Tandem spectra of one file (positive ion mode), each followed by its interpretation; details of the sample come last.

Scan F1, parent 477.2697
84.082 147 C5H10N+
86.096 213 C5H12N+
116.072 449 C5H10NO2+
117.074 155
120.078 397
142.123 118 C8H16NO+
187.144 999 C9H19N2O2+
188.147 121
215.138 313 C10H19N2O3+
263.139 829 C14H19N2O3+
362.205 381 C19H28N3O4+
475.227 141
475.278 131
477.270 529 precursor
Likely formula C24H36N4O6 ([M+H]+, ion C24H37N4O6+). Likely class: Polypeptides. RT 2.8 min.
Structure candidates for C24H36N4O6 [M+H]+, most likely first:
  CCC(C)C(NC(=O)C(N)C(C)O)C(=O)NC(Cc1ccccc1)C(=O)N1CCCC1C(=O)O (in silico) 11%
  CC(C)CC(NC(=O)C(N)C(C)O)C(=O)NC(Cc1ccccc1)C(=O)N1CCCC1C(=O)O (in silico) 6%
  something else 83%

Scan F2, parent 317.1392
107.050 225 C7H7O+
108.056 45
133.064 507 C9H9O+
134.068 75
145.065 162 C10H9O+
146.066 71
161.060 173 C10H9O2+
179.071 136 C10H11O3+
187.076 149 C12H11O2+
205.090 152
239.107 164 C16H15O2+ (C2H6O3 lost)
263.106 133 C18H15O2+ (3 H2O lost)
281.119 999 C18H17O3+ (2 H2O lost)
282.119 216
Likely formula C18H20O5 ([M+H]+, ion C18H21O5+). RT 2.9 min.

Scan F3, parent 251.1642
91.055 152 C7H7+
131.086 165 C10H11+
145.102 218 C11H13+
161.133 140 C12H17+ (C3H6O3 lost)
162.995 137
165.079 131
187.113 134
187.150 171 C14H19+ (CH2O2 + H2O lost)
198.165 137
215.145 134
228.118 131
233.154 999 C15H21O2+ (H2O lost)
233.199 311
234.156 230
The ion is C15H23O3+. RT 2.9 min.

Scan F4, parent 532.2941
126.022 165 C2H8NO3S+
211.146 87
335.238 192
336.237 104
353.244 171
460.252 184 C26H38NO4S+ (H8O4 lost)
478.262 497 C26H40NO5S+ (3 H2O lost)
479.265 154
496.272 824 C26H42NO6S+ (2 H2O lost)
497.277 222
514.283 618 C26H44NO7S+ (H2O lost)
515.290 175
530.254 101
532.293 999 precursor
Likely formula C26H45NO8S ([M+H]+, ion C26H46NO8S+). Likely class: Steroids and steroid derivatives. RT 3.2 min.

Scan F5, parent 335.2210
133.100 97 C10H13+
135.118 161 C10H15+
159.116 143 C12H15+
215.174 125
253.194 216 C19H25+ (CH6O4 lost)
271.206 111 C19H27O+ (CH2O2 + H2O lost)
297.187 275
299.202 910 C20H27O2+ (2 H2O lost)
300.208 113
315.195 472
316.196 266
317.175 105
317.210 999 C20H29O3+ (H2O lost)
318.218 221
The ion is C20H31O4+. RT 3.2 min.

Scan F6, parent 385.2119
121.065 97 C8H9O+
149.059 95 C9H9O2+
150.065 18
219.149 22 C13H19N2O+
220.133 314 C13H18NO2+
221.136 46
237.159 285 C13H21N2O2+
238.163 49
347.223 5
367.201 10
383.148 7
383.202 13
383.219 13
385.212 999 precursor
The ion is C22H29N2O4+. RT 3.2 min.

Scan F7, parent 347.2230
91.056 143
133.100 240 C10H13+
147.118 298 C11H15+
159.116 283 C12H15+
160.125 194
163.113 212 C11H15O+
233.115 204
253.196 709 C19H25+ (C2H6O4 lost)
254.201 261
271.206 255 C19H27O+ (C2H4O3 lost)
277.215 139 C18H29O2+ (C3H2O2 lost)
329.211 999 C21H29O3+ (H2O lost)
330.211 251
347.221 483
Tentative composition C21H31O4+. RT 3.3 min.
Structure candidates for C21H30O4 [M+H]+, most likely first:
  CC12CCC(O)CC1=CCC1C2CCC2(C)C1CC1OC12C(=O)CO 15%
  COC(=O)OC1CCC2(C)C(=CCC3C4CCC(=O)C4(C)CCC32)C1 4%
  something else 81%

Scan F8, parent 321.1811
108.081 193 C7H10N+
126.091 366 C7H12NO+
136.077 132 C8H10NO+
150.091 439 C9H12NO+
168.102 720 C9H14NO2+
178.085 306 C10H12NO2+
196.099 426
261.157 96
275.176 223 C16H23N2O2+ (CH2O2 lost)
285.153 57
293.188 269 C16H25N2O3+ (CO lost)
303.170 447 C17H23N2O3+ (H2O lost)
304.178 68
321.181 999 precursor
Likely formula C17H24N2O4 ([M+H]+, ion C17H25N2O4+). RT 3.4 min.

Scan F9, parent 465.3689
110.071 16
156.077 44
197.132 17
253.194 16
412.319 54 C27H42NO2+ (2 H2O + NH3 lost)
429.351 17
430.332 109 C27H44NO3+ (H2O + NH3 lost)
431.336 47
447.357 34
448.219 18
448.342 999 C27H46NO4+ (NH3 lost)
449.344 269
450.354 36
465.369 905 precursor
Tentative composition C27H49N2O4+. Likely class: Steroids and steroid derivatives. RT 3.5 min.

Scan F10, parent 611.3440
180.101 52 C10H14NO2+
211.122 64 C14H15N2+
285.163 92
301.157 140
331.163 57
343.165 279 C19H23N2O4+
344.174 449
345.176 79
468.249 999 C26H34N3O5+
469.255 250
470.257 62
593.336 586 C33H45N4O6+ (H2O lost)
594.338 229
611.345 984 precursor
Likely formula C33H46N4O7 ([M+H]+, ion C33H47N4O7+). RT 3.5 min.
Structure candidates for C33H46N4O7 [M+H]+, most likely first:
  CCC1C(C=C2NC(Cc3[nH]c(CC4NC(=O)C(C(C)O)=C4C)c(C)c3CCC(=O)O)=C(CCC(=O)O)C2C)NC(=O)C1C 6%
  CC=C1C(O)NC(Cc2[nH]c(C=c3[nH]c(=C(O)C4NC(=O)C(C)C4CC)c(C)c3CCC(=O)O)c(CCC(=O)O)c2C)C1C 6%
  something else 88%

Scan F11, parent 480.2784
126.022 556 C2H8NO3S+
159.115 104
161.136 146 C9H21S+
199.149 88 C15H19+
337.246 168
355.262 101 C24H35O2+
459.359 106
460.344 103
462.266 387 C26H40NO4S+ (H2O lost)
462.360 93
463.272 104
477.368 529
478.370 281
480.280 999 precursor
The ion is C26H42NO5S+. Likely class: Steroids and steroid derivatives. RT 3.7 min.

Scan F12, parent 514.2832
86.098 209 C5H12N+
126.022 999 C2H8NO3S+
143.118 177
478.262 387 C26H40NO5S+ (2 H2O lost)
479.261 116
480.274 163
496.276 852 C26H42NO6S+ (H2O lost)
497.290 130
498.326 182
501.234 161
511.307 137
512.280 156
512.748 152
514.288 443 precursor
The ion is C26H44NO7S+. Likely class: Steroids and steroid derivatives. RT 3.8 min.
Structure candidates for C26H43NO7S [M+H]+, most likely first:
  7-oxo-taurodeoxycholate, CC(CCC(=O)NCCS(=O)(=O)O)C1CCC2C3C(=O)CC4CC(O)CCC4(C)C3CC(O)C12C 18%
  something else 82%

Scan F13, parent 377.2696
131.083 57
135.117 120 C10H15+
159.116 174 C12H15+
161.130 71
171.116 98 C13H15+
213.165 84 C16H21+
231.134 63
323.238 72 C23H31O+ (3 H2O lost)
341.248 999 C23H33O2+ (2 H2O lost)
342.252 141
359.258 470 C23H35O3+ (H2O lost)
360.264 130
361.202 53
377.270 117 precursor
Likely formula C23H36O4 ([M+H]+, ion C23H37O4+). Likely class: Steroids and steroid derivatives. RT 4.0 min.

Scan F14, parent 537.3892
129.104 18 C6H13N2O+
130.087 19 C6H12NO2+
147.112 27 C6H15N2O2+
209.133 20 C16H17+
295.205 14 C21H27O+
337.252 42
483.359 102 C30H47N2O3+ (3 H2O lost)
484.362 33
501.368 56 C30H49N2O4+ (2 H2O lost)
502.370 22
519.381 55 C30H51N2O5+ (H2O lost)
520.379 21
535.375 36
537.389 999 precursor
Tentative: Lys-CA (C30H52N2O6, [M+H]+), CC(CCC(=O)NC(CCCCN)C(=O)O)C1CCC2C3C(O)CC4CC(O)CCC4(C)C3CC(O)C12C, or a close isomer. RT 4.0 min.

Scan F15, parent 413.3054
95.086 218 C7H11+
133.100 160 C10H13+
141.090 368 C8H13O2+
145.102 157 C11H13+
157.101 170 C12H13+
159.116 161 C12H15+
211.149 163 C16H19+
253.195 157 C19H25+
271.203 194
273.222 192 C19H29O+
377.284 267 C27H37O+ (2 H2O lost)
395.292 984 C27H39O2+ (H2O lost)
396.302 249
413.302 999 precursor
The ion is C27H41O3+. Likely class: Steroids and steroid derivatives. RT 4.2 min.

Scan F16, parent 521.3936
114.090 44 C6H12NO+
131.118 240 C6H15N2O+
337.252 22
426.339 18 C28H44NO2+ (C2H9NO3 lost)
467.364 46 C30H47N2O2+ (3 H2O lost)
468.370 14
485.373 203 C30H49N2O3+ (2 H2O lost)
486.377 76
503.383 144 C30H51N2O4+ (H2O lost)
504.382 35
519.316 14
519.384 23
519.419 21
521.394 999 precursor
Likely formula C30H52N2O5 ([M+H]+, ion C30H53N2O5+). Likely class: Steroids and steroid derivatives. RT 4.3 min.

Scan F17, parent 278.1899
105.070 97 C8H9+
117.070 121 C9H9+
155.086 48 C12H11+
191.086 230 C15H11+ (C5H13N lost)
202.078 44
203.086 210
205.100 48 C16H13+ (C4H11N lost)
217.102 111
218.081 43
218.109 129
231.127 46
233.133 402 C18H17+ (C2H7N lost)
234.138 50
278.189 999 precursor
The ion is C20H24N+. RT 4.4 min.

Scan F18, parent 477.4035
86.097 46 C5H12N+
184.076 56 C12H10NO+
424.360 55 C29H46NO+ (2 H2O + NH3 lost)
441.381 274 C29H49N2O+ (2 H2O lost)
442.393 117
459.342 49
459.394 789 C29H51N2O2+ (H2O lost)
460.400 287
461.402 49
474.340 121
475.301 58
475.341 92
475.388 133
477.405 999 precursor
Likely formula C29H52N2O3 ([M+H]+, ion C29H53N2O3+). RT 4.5 min.
Structure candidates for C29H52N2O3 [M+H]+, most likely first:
  Xestospongin b, CC1CN2CCCC3CCCCCCC4CCN5CCCC(O)(CCCCCCC1OC32)C5O4 19%
  something else 81%

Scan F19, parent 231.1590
81.072 85
83.088 77
95.082 72
111.081 120 C7H11O+
122.066 75
125.140 95
147.096 77
149.136 372
167.143 797 C11H19O+ (CH2O2 + H2O lost)
168.146 147
173.132 75
185.153 999 C11H21O2+ (CH2O2 lost)
229.191 100
231.161 360 precursor
Likely formula C12H22O4 ([M+H]+, ion C12H23O4+). RT 4.5 min.

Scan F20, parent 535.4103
86.097 21 C5H12N+
128.107 63 C7H14NO+
145.134 342 C7H17N2O+
146.136 34
159.117 15 C12H15+
337.255 19
481.379 47 C31H49N2O2+ (3 H2O lost)
482.378 19
499.391 247 C31H51N2O3+ (2 H2O lost)
500.392 90
517.401 165 C31H53N2O4+ (H2O lost)
518.404 72
533.389 17
535.411 999 precursor
Likely formula C31H54N2O5 ([M+H]+, ion C31H55N2O5+). Likely class: Steroids and steroid derivatives. RT 4.5 min.
Structure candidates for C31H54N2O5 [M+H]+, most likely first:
  CC(=O)NCCCCCNC(=O)CCC(C)C1CCC2C3C(O)C(O)C4CC(O)CCC4(C)C3CCC12C (in silico) 16%
  something else 84%

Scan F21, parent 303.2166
119.088 144
121.100 212 C9H13+
133.103 98
135.119 103
137.094 139
165.127 98 C11H17O+
180.099 171
213.164 188 C16H21+ (H10O5 lost)
231.180 163
233.136 128
249.186 999 C16H25O2+ (3 H2O lost)
250.191 256
267.195 387 C16H27O3+ (2 H2O lost)
285.209 201
The ion is C16H31O5+. RT 4.6 min.

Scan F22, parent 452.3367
132.066 303 C5H10NO3+
144.101 80 C7H14NO2+
213.164 72 C16H21+
255.210 225
257.226 79 C19H29+
337.254 109 C24H33O+
398.307 218 C26H40NO2+ (3 H2O lost)
399.307 81
416.316 364 C26H42NO3+ (2 H2O lost)
417.317 90
434.326 345 C26H44NO4+ (H2O lost)
435.327 111
450.288 96
452.337 999 precursor
Likely formula C26H45NO5 ([M+H]+, ion C26H46NO5+). Likely class: Steroids and steroid derivatives. RT 4.8 min.

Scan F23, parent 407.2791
159.117 67 C12H15+
213.163 90 C16H21+
243.137 108
307.242 159 C23H31+
325.251 71 C23H33O+ (CH6O4 lost)
335.236 91 C24H31O+ (H8O4 lost)
353.247 742 C24H33O2+ (3 H2O lost)
354.249 118
361.272 69
371.259 592 C24H35O3+ (2 H2O lost)
372.266 141
389.268 746 C24H37O4+ (H2O lost)
390.273 167
407.279 999 precursor
[M+H]+ of C24H38O5. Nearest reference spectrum 3-alpha-7-beta-12-keto, CC(CCC(=O)O)C1CCC2C3C(O)CC4CC(O)CCC4(C)C3CC(=O)C12C; the fit is partial, so an isomer is as likely. RT 4.9 min.

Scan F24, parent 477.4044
133.106 20
143.089 18
171.117 20 C13H15+
173.132 20 C13H17+
175.146 20
177.164 67 C13H21+
227.181 21 C17H23+
441.385 255 C29H49N2O+ (2 H2O lost)
442.387 63
457.333 41
459.395 260 C29H51N2O2+ (H2O lost)
460.397 86
475.341 18
477.405 999 precursor
Likely formula C29H52N2O3 ([M+H]+, ion C29H53N2O3+). Likely class: Steroids and steroid derivatives. RT 4.9 min.
Structure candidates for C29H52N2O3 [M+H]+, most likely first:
  CC(CCC(=O)NCCCCCN)C1CCC2C3CCC4CC(O)CCC4(C)C3CC(O)C12C (in silico) 11%
  something else 89%

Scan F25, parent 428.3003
85.029 83 C4H5O2+
159.116 41 C12H15+
231.174 26 C16H23O+
249.185 97 C16H25O2+
337.250 38
351.214 30 C20H31O5+ (C3H11NO lost)
355.262 137
356.266 38
373.274 149
374.278 28
391.285 99
392.288 25
426.325 27
428.300 999 precursor
Lipid: CAR 16:2;O2 (C23H41NO6, [M+H]+). RT 4.9 min.

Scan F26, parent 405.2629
119.086 199 C9H11+
133.101 97 C10H13+
135.117 114 C10H15+
159.118 103 C12H15+
255.173 100 C18H23O+
341.247 296 C23H33O2+ (CH2O2 + H2O lost)
353.246 192
359.260 266 C23H35O3+ (CH2O2 lost)
369.239 284
371.259 490
387.252 550 C24H35O4+ (H2O lost)
388.251 112
389.266 215
405.265 999 precursor
The ion is C24H37O5+. RT 5.2 min.

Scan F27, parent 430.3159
85.028 67 C4H5O2+
135.116 15 C10H15+
144.102 28 C7H14NO2+
205.198 14
223.203 15
287.222 61 C16H31O4+
325.237 23 C19H33O4+
353.231 12 C20H33O5+ (C3H11NO lost)
355.261 18
375.275 13 C20H39O6+ (C3H5N lost)
413.304 14
419.264 17
428.271 17
430.316 999 precursor
Lipid: CAR 16:1;O2 (C23H43NO6, [M+H]+). RT 5.3 min.

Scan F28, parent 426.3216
159.116 51 C12H15+
245.153 66
246.158 55
337.251 83 C24H33O+ (H11NO4 lost)
355.262 999 C24H35O2+ (H9NO3 lost)
356.269 298
373.275 925 C24H37O3+ (2 H2O + NH3 lost)
374.276 142
391.284 111 C24H39O4+ (H2O + NH3 lost)
406.316 50
411.301 48
424.273 51
424.301 52
426.320 444 precursor
[M+NH4]+ of C24H40O5. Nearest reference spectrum cholic acid, CC12CCC(O)CC1CC(O)C1C2CC(O)C2(C)C(C(C)CCC(=O)O)CCC12; the fit is partial, so an isomer is as likely. RT 5.4 min.

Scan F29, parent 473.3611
135.116 198 C10H15+
149.132 200 C11H17+
161.131 206
173.134 216 C13H17+
189.165 204 C14H21+
418.331 185
419.334 173
426.354 181
426.836 311
435.842 348
437.339 489 C30H45O2+ (2 H2O lost)
455.351 619 C30H47O3+ (H2O lost)
471.342 176
473.361 999 precursor
The ion is C30H49O4+. RT 5.4 min.

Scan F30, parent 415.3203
107.086 147 C8H11+
119.085 999 C9H11+
121.103 108
135.081 350 C9H11O+
157.106 110
221.154 126 C14H21O2+
255.211 185 C19H27+
357.281 465 C24H37O2+ (C3H6O lost)
379.299 162 C27H39O+ (2 H2O lost)
389.767 123
397.309 806 C27H41O2+ (H2O lost)
398.310 130
413.307 317
415.321 788 precursor
The ion is C27H43O3+. RT 5.6 min.

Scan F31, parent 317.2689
93.071 117
97.102 271 C7H13+
111.118 124 C8H15+
135.121 160
149.130 151
180.104 557
181.107 145
242.077 102
245.227 131 C18H29+ (H8O4 lost)
263.238 643 C18H31O+ (3 H2O lost)
281.216 108
281.248 999 C18H33O2+ (2 H2O lost)
282.251 192
299.257 171 C18H35O3+ (H2O lost)
Likely formula C18H36O4 ([M+H]+, ion C18H37O4+). Likely class: Fatty Acyls. RT 5.6 min.
Structure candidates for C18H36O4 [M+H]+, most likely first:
  9,10-Dihydroxystearic acid, CCCCCCCCC(O)C(O)CCCCCCCC(=O)O 7%
  10,18-dihydroxyoctadecanoic acid, O=C(O)CCCCCCCCC(O)CCCCCCCCO 4%
  9,12-dihydroxy stearic acid, CCCCCCC(O)CCC(O)CCCCCCCC(=O)O 4%
  8,11-dihydroxyoctadecanoic acid, CCCCCCCC(O)CCC(O)CCCCCCC(=O)O 4%
  15,16-Dihydroxyoctadecanoic acid, CCC(O)C(O)CCCCCCCCCCCCCC(=O)O 3%
  something else 78%

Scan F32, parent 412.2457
107.081 26
119.085 999 C9H11+
120.090 40
129.056 35
133.065 27
135.081 170 C9H11O+
163.109 31
267.119 34
271.162 27
271.227 384 C16H31O3+
272.225 46
281.139 36
394.234 37
412.244 242 precursor
LPE 13:0, C18H38NO7P, [M+H]+; lysophosphatidylethanolamine by its class-specific fragments. RT 5.8 min.

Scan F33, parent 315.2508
81.071 207 C6H9+
95.085 283 C7H11+
109.103 176
121.100 149 C9H13+
123.118 226 C9H15+
137.133 128 C10H17+
147.118 122 C11H15+
173.117 153 C9H17O3+
261.221 249 C18H29O+ (3 H2O lost)
279.231 999 C18H31O2+ (2 H2O lost)
280.232 257
297.243 247 C18H33O3+ (H2O lost)
298.204 226
315.253 138 precursor
The ion is C18H35O4+. RT 5.8 min.

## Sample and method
Organism or sample type: Mus musculus
MS platform: maXis
Study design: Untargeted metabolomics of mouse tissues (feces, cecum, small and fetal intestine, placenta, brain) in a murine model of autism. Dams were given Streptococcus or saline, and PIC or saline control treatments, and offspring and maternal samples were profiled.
Sample metadata: material: cecum; treatment: Streptococcus with PIC
Study: CalTech murine model autism study
MassIVE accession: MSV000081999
